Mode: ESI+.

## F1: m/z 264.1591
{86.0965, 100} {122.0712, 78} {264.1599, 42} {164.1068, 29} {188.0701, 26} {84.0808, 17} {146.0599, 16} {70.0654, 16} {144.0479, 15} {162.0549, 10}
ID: Peaks explained: 164.1068 C10H14NO+, 86.0965 C5H12N+, 84.0808 C5H10N+. Composition C15H22NO3+; not identified further. (p = 0.93). Eluted at 65 s.

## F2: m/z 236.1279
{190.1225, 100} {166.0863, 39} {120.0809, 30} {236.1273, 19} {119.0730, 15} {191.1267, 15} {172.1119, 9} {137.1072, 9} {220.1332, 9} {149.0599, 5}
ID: Fragments: 190.1225 C12H16NO+, 166.0863 C9H12NO2+. C13H18NO3+; most likely C13H17NO3 as [M+H]+. No structure assigned. Likely class: Carboxylic acids and derivatives. (p = 0.98). Eluted at 61 s.
Structure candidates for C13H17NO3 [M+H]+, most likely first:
  2-(2-methylpropanoylamino)-3-phenylpropanoic acid, CC(C)C(=O)NC(Cc1ccccc1)C(=O)O 8%
  CC(=O)C(C)NC(Cc1ccccc1)C(=O)O (in silico) 6%
  Phe-C4:0, CCCC(=O)NC(Cc1ccccc1)C(=O)O 5%
  not listed 81%

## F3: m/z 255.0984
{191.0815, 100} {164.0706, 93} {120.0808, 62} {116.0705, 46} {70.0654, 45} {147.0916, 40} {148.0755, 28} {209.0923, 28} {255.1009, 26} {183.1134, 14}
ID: Peaks explained: 191.0815 C10H11N2O2+, 164.0706 C9H10NO2+, 120.0808 C8H10N+. Composition C11H15N2O5+; not identified further. Likely class: Carboxylic acids and derivatives. (p = 0.99). Eluted at 69 s.

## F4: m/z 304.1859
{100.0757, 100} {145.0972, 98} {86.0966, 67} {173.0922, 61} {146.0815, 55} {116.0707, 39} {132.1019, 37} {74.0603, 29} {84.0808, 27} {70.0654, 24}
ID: Main product ions: 173.0922 C7H13N2O3+, 145.0972 C6H13N2O2+, 100.0757 C5H10NO+, 86.0966 C5H12N+. C13H26N3O5+; most likely C13H25N3O5 as [M+H]+. No structure assigned. (p = 0.97). Eluted at 64 s.

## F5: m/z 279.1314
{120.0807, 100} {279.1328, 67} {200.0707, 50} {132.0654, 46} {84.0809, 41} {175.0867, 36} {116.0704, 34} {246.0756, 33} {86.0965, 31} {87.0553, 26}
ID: Peaks explained: 200.0707 C12H10NO2+, 120.0807 C8H10N+. C14H19N2O4+; most likely C14H18N2O4 as [M+H]+. No structure assigned. Likely class: Carboxylic acids and derivatives. (p = 0.94). Eluted at 51 s.
Structure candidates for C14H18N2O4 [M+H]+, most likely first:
  NC(Cc1ccccc1)C(=O)N1CC(O)CC1C(=O)O 39%
  not listed 61%

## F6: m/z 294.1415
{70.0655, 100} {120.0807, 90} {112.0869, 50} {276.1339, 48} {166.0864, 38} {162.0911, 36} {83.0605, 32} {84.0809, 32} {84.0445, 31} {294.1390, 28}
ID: C12H21N3NaO4+; most likely C12H21N3O4 as [M+Na]+. No structure assigned. This ion alone may not settle the call. (p = 0.90). Eluted at 57 s.

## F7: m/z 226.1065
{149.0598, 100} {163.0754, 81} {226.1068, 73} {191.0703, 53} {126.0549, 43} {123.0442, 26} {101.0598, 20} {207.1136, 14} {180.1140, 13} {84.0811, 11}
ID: Main product ions: 191.0703 C11H11O3+, 163.0754 C10H11O2+, 149.0598 C9H9O2+. Composition C11H16NO4+; not identified further. (p = 0.92). Eluted at 72 s.

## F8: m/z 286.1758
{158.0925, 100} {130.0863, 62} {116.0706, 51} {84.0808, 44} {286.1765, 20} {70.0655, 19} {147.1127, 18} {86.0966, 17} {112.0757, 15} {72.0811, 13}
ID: Assigned ions: 158.0925 C6H12N3O2+, 130.0863 C6H12NO2+, 116.0706 C5H10NO2+. C13H24N3O4+; most likely C13H23N3O4 as [M+H]+. No structure assigned. Likely class: Carboxylic acids and derivatives. (p = 0.80). Eluted at 49 s.

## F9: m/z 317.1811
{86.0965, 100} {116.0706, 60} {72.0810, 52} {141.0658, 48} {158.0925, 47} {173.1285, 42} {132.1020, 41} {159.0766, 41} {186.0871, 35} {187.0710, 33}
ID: Assigned ions: 116.0706 C5H10NO2+, 86.0965 C5H12N+. C13H25N4O5+; most likely C13H24N4O5 as [M+H]+. No structure assigned. (p = 0.96). Eluted at 51 s.
Structure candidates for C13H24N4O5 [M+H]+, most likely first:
  Gln-Gly-Leu, CC(C)CC(NC(=O)CNC(=O)C(N)CCC(N)=O)C(=O)O 5%
  Gln-Gly-Ile, CCC(C)C(NC(=O)CNC(=O)C(N)CCC(N)=O)C(=O)O 5%
  not listed 90%

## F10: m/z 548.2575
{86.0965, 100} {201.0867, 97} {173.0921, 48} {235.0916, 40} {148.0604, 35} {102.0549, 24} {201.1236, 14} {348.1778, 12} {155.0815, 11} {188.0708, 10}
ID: Assigned ions: 201.0867 C8H13N2O4+, 173.0921 C7H13N2O3+, 86.0965 C5H12N+. C22H38N5O11+; most likely C22H37N5O11 as [M+H]+. No structure assigned. Likely class: Polypeptides. (p = 0.99). Eluted at 60 s.

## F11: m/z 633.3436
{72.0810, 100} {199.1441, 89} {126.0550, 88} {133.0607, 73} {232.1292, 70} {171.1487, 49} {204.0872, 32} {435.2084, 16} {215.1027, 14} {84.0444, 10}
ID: C27H49N6O11+; most likely C27H48N6O11 as [M+H]+. No structure assigned. Likely class: Saccharolipids. (p = 0.99). Eluted at 49 s.
Structure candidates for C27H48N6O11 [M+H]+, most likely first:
  CC(=O)NC1C(NC(=O)CC(NC(=O)C(NC(=O)C(NC(=O)C(N)C(C)C)C(C)C)C(C)C)C(=O)O)OC(CO)C(O)C1O (in silico) 19%
  not listed 81%

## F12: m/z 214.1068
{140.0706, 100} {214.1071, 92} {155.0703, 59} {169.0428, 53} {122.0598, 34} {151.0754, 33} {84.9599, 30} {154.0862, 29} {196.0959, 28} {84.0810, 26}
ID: Assigned ions: 155.0703 C8H11O3+, 151.0754 C9H11O2+, 140.0706 C7H10NO2+, 122.0598 C7H8NO+. Composition C10H16NO4+; not identified further. (p = 1.00). Eluted at 74 s.
Structure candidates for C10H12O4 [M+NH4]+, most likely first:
  Cantharidin, CC12C(=O)OC(=O)C1(C)C1CCC2O1 11%
  not listed 89%

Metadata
Sample origin: Mus musculus
Instrument: Q Exactive
Preparation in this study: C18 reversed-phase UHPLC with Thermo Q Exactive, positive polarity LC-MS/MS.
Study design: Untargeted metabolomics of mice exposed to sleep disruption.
Strain: C57BL/6N
Treatment: sleep disruption (group not specified)
Method: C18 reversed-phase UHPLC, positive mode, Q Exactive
Dataset: ONR MouseStudy
